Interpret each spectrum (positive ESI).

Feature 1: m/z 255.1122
91.054 [3%]
110.060 [38%] C6H8NO+
124.990 [4%]
130.064 [16%] C9H8N+
132.080 [4%]
135.091 [5%] C8H11N2+
138.054 [100%] C7H8NO2+
139.058 [6%]
144.044 [5%] C9H6NO+
167.072 [4%]
173.084 [3%]
182.095 [5%] C13H12N+ (loss of C2H3NO2)
Annotation: Likely formula C15H14N2O2 ([M+H]+, ion C15H15N2O2+). Estimated probability 0.95. RT = 313 s.
Ranked candidates for C15H14N2O2 [M+H]+: 0.09 O=C1NCCC=C1CC(=O)c1c[nH]c2ccccc12; 0.04 Cn1cc(O)c(=O)cc1Cn1cc2ccccc2c1 (in silico); 0.87 none of these

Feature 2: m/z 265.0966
93.033 [6%] C6H5O+
118.064 [20%] C8H8N+
120.044 [100%] C7H6NO+
121.047 [10%]
148.039 [76%] C8H6NO2+
149.042 [5%]
198.043 [16%] C11H6N2O2+•
247.085 [8%] C16H11N2O+ (loss of H2O)
265.096 [81%] C16H13N2O2+ precursor
Annotation: Likely formula C16H12N2O2 ([M+H]+, ion C16H13N2O2+). Estimated probability 0.99. RT = 468 s.
Ranked candidates for C16H12N2O2 [M+H]+: 0.45 O=C1Nc2ccccc2C(=O)N2c3ccccc3CC12; 0.04 2-hydroxy-2-(1H-indol-3-yl)-1H-indol-3-one, O=C1c2ccccc2NC1(O)c1c[nH]c2ccccc12; 0.51 none of these

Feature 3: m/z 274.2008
74.059 [35%] C3H8NO+
85.101 [5%] C6H13+
95.085 [6%] C7H11+
102.054 [22%] C4H8NO2+
120.065 [100%] C4H10NO3+
155.142 [17%] C10H19O+
256.190 [11%] C14H26NO3+ (loss of H2O)
Annotation: Likely formula C14H27NO4 ([M+H]+, ion C14H28NO4+). Class: Carboxylic acids and derivatives. Estimated probability 0.97. RT = 506 s.
Ranked candidates for C14H27NO4 [M+H]+: 0.11 Thr-C10:0, CCCCCCCCCC(=O)NC(C(=O)O)C(C)O (in silico); 0.89 none of these

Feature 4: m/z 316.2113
74.059 [53%] C3H8NO+
85.101 [13%] C6H13+ (piece *CCCCCC)
95.085 [12%] C7H11+
98.060 [25%] C5H8NO+
102.055 [100%] C4H8NO2+
120.065 [50%] C4H10NO3+ (piece *NC(CCO)C(=O)O)
155.143 [15%] C10H19O+ (piece *C(=O)CCCCCCCCC)
197.153 [79%] C12H21O2+ (piece *C(=O)CC(=O)CCCCCCCCC)
240.196 [17%] C14H26NO2+ (loss of C2H4O3)
256.190 [10%] C14H26NO3+ (loss of C2H4O2)
270.206 [18%] C15H28NO3+ (loss of CH2O2)
298.201 [88%] C16H28NO4+ (loss of H2O)
299.204 [17%]
316.211 [11%] C16H30NO5+ precursor
Annotation: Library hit: CCCCCCCCCC(=O)CC(=O)NC(CCO)C(=O)O; C16H29NO5; [M+H]+. RT = 539 s

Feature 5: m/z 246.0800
70.064 [5%] C4H8N+
119.060 [6%] C7H7N2+
120.080 [12%] C8H10N+
144.055 [33%] C8H6N3+
171.066 [51%] C9H7N4+ (loss of C2H5NS)
172.069 [6%]
173.081 [8%] C9H9N4+ (loss of C2H3NS)
197.070 [4%]
198.077 [34%] C10H8N5+ (loss of CH4S)
198.221 [6%]
199.081 [5%]
216.088 [5%]
230.050 [14%] C10H8N5S+ (loss of CH4)
246.081 [100%] C11H12N5S+ precursor
Annotation: Likely formula C11H11N5S ([M+H]+, ion C11H12N5S+). Estimated probability 0.96. RT = 553 s

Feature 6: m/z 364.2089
116.071 [13%] C5H10NO2+
142.047 [12%] C4H9NNaO3+
261.076 [5%]
364.209 [100%] C18H31NNaO5+ precursor
Annotation: The ion is C18H31NNaO5+. Another ion of the same compound would help confirm this. Estimated probability 0.91. RT = 588 s

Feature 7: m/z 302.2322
74.059 [32%] C3H8NO+
81.069 [4%] C6H9+
95.085 [6%] C7H11+
102.055 [19%] C4H8NO2+
120.065 [100%] C4H10NO3+
183.174 [11%] C12H23O+
284.222 [13%] C16H30NO3+ (loss of H2O)
302.231 [8%] C16H32NO4+ precursor
Annotation: Likely formula C16H31NO4 ([M+H]+, ion C16H32NO4+). Class: Carboxylic acids and derivatives. Estimated probability 0.98. RT = 605 s.
Ranked candidates for C16H31NO4 [M+H]+: 0.21 Thr-C12:0, CCCCCCCCCCCC(=O)NC(C(=O)O)C(C)O; 0.79 none of these

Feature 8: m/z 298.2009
74.060 [19%]
84.044 [6%] C4H6NO+
85.101 [14%] C6H13+ (piece *CCCCCC)
95.086 [12%] C7H11+
98.060 [9%] C5H8NO+
102.054 [100%] C4H8NO2+ (piece *NC1CCOC1=O)
103.057 [8%]
155.143 [19%] C10H19O+ (piece *C(=O)CCCCCCCCC)
197.153 [96%] C12H21O2+ (piece *C(=O)CC(=O)CCCCCCCCC)
198.156 [12%]
240.195 [12%] C14H26NO2+ (loss of C2H2O2)
256.190 [10%] C14H26NO3+ (loss of C2H2O)
270.206 [10%] C15H28NO3+ (loss of CO)
298.200 [33%] C16H28NO4+ precursor
Annotation: Level 2: 3-oxo-C12 homoserine lactone | C16H27NO4 | [M+H]+ | CCCCCCCCCC(=O)CC(=O)NC1CCOC1=O. Class: Organic acids and derivatives / Carboxylic acids and derivatives. RT = 614 s

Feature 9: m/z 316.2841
74.059 [4%]
256.263 [100%] C16H34NO+ (loss of C2H4O2)
257.267 [15%]
316.284 [81%] C18H38NO3+ precursor
Annotation: Likely formula C18H37NO3 ([M+H]+, ion C18H38NO3+). Estimated probability 0.99. RT = 623 s

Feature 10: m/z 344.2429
74.059 [45%] C3H8NO+
95.086 [8%] C7H11+
98.060 [22%] C5H8NO+
102.054 [100%] C4H8NO2+
120.065 [47%] C4H10NO3+
144.066 [9%] C6H10NO3+
183.174 [15%] C12H23O+
225.184 [86%] C14H25O2+
226.187 [10%]
268.227 [14%] C16H30NO2+ (loss of C2H4O3)
298.238 [16%] C17H32NO3+ (loss of CH2O2)
326.233 [96%] C18H32NO4+ (loss of H2O)
327.235 [18%]
344.243 [13%] C18H34NO5+ precursor
Annotation: C18H33NO5, [M+H]+, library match (level 2). SMILES CCCCCCCCCCCC(=O)CC(=O)NC(CCO)C(=O)O Branching and double-bond position are not determined by this spectrum. RT = 634 s

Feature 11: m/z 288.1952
144.044 [3%] C9H6NO+
159.067 [36%] C10H9NO+•
160.071 [5%]
162.055 [9%] C9H8NO2+
172.076 [8%] C11H10NO+
173.082 [2%]
175.062 [2%]
186.090 [10%] C12H12NO+
200.107 [2%] C13H14NO+ (loss of C5H12O)
288.196 [100%] C18H26NO2+ precursor
Annotation: The ion is C18H26NO2+. Class: Quinolines and derivatives. Estimated probability 1.00. RT = 637 s

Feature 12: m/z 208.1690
82.065 [6%] C5H8N+
109.100 [6%] C8H13+ (loss of C5H9NO)
127.111 [29%] C8H15O+ (loss of C5H7N)
190.030 [4%]
208.169 [100%] C13H22NO+ precursor
Annotation: The ion is C13H22NO+. Estimated probability 0.99. RT = 645 s

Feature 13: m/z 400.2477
81.069 [9%] C6H9+
85.064 [6%] C5H9O+
106.065 [6%] C7H8N+
127.075 [4%] C7H11O2+
134.060 [14%] C8H8NO+
135.117 [3%]
146.096 [4%]
150.054 [100%] C8H8NO2+
151.057 [7%]
364.228 [20%] C24H30NO2+ (loss of 2 H2O)
365.230 [5%]
382.238 [26%] C24H32NO3+ (loss of H2O)
383.239 [9%]
400.248 [6%] C24H34NO4+ precursor
Annotation: Likely formula C24H33NO4 ([M+H]+, ion C24H34NO4+). Estimated probability 0.88. RT = 663 s.
Ranked candidates for C24H33NO4 [M+H]+: 0.17 CC(=CCCC(C)=CCc1cc(C(=O)O)ccc1N)CCC=C(C)CCC(=O)O (in silico); 0.83 none of these

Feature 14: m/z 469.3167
69.069 [7%] C5H9+
83.049 [48%] C5H7O+
83.085 [5%] C6H11+
93.070 [9%] C7H9+
95.085 [7%] C7H11+
97.064 [11%] C6H9O+
107.085 [9%] C8H11+
109.101 [5%] C8H13+
111.044 [100%] C6H7O2+
111.117 [8%] C8H15+
112.047 [7%]
135.116 [35%] C10H15+
153.127 [42%] C10H17O+
171.138 [19%] C10H19O2+
Annotation: The ion is C26H45O7+. Estimated probability 0.96. RT = 715 s

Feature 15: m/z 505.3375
69.070 [6%] C5H9+
95.085 [7%] C7H11+
97.065 [16%] C6H9O+
107.084 [7%] C8H11+
109.102 [7%] C8H13+
111.117 [11%] C8H15+
135.117 [43%] C10H15+
153.127 [92%] C10H17O+
154.130 [11%]
171.138 [100%] C10H19O2+
172.141 [7%]
189.148 [42%] C10H21O3+
341.268 [10%] C20H37O4+
359.278 [12%] C20H39O5+
Annotation: Likely formula C26H48O9 ([M+H]+, ion C26H49O9+). Class: Fatty Acyls. Estimated probability 0.97. RT = 717 s.
Ranked candidates for C26H48O9 [M+H]+: 0.30 Rha-C10-C10, CCCCCCCC(CC(=O)O)OC(=O)CC(CCCCCCC)OC1OC(C)C(O)C(O)C1O; 0.70 none of these

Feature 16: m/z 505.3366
69.070 [6%]
95.085 [7%] C7H11+
97.065 [12%] C6H9O+
107.085 [8%] C8H11+
111.080 [5%] C7H11O+
111.117 [7%] C8H15+
135.116 [50%] C10H15+
153.127 [100%] C10H17O+
154.131 [10%]
171.138 [98%] C10H19O2+
172.141 [11%]
189.148 [39%] C10H21O3+
341.269 [8%] C20H37O4+
359.279 [14%] C20H39O5+
Annotation: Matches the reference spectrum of Rha-C10-C10. Formula C26H48O9, ion [M+H]+, structure CCCCCCCC(CC(=O)O)OC(=O)CC(CCCCCCC)OC1OC(C)C(O)C(O)C1O. Stereochemistry is not determined. RT = 766 s

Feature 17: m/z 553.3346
129.055 [2%] C6H9O3+
169.047 [3%] C6H10NaO4+
187.058 [4%] C6H12NaO5+
211.130 [22%] C10H20NaO3+
212.134 [2%]
357.188 [6%]
407.278 [10%]
408.280 [2%]
553.334 [100%] C28H50NaO9+ precursor
Annotation: Likely formula C28H50O9 ([M+Na]+, ion C28H50NaO9+). Class: Fatty Acyls. Estimated probability 0.99. RT = 816 s.
Ranked candidates for C28H50O9 [M+Na]+: 0.12 CCCCCCC=CCC(CC(=O)OC(CCCCCCC)CC(=O)O)OC1OC(C)C(O)C(O)C1O; 0.11 CCCCCCCC=CC(CC(=O)O)OC(=O)CC(CCCCCCC)OC1OC(C)C(O)C(O)C1O (in silico); 0.77 none of these

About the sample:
Organism or sample type: Burkholderia
Acquired on: impact
Extract: ethyl acetate
Time: 48 h
Medium: LB
Strain: Burkholderia dolosa AU1058
Data set: Burkholderia trimethoprim LB
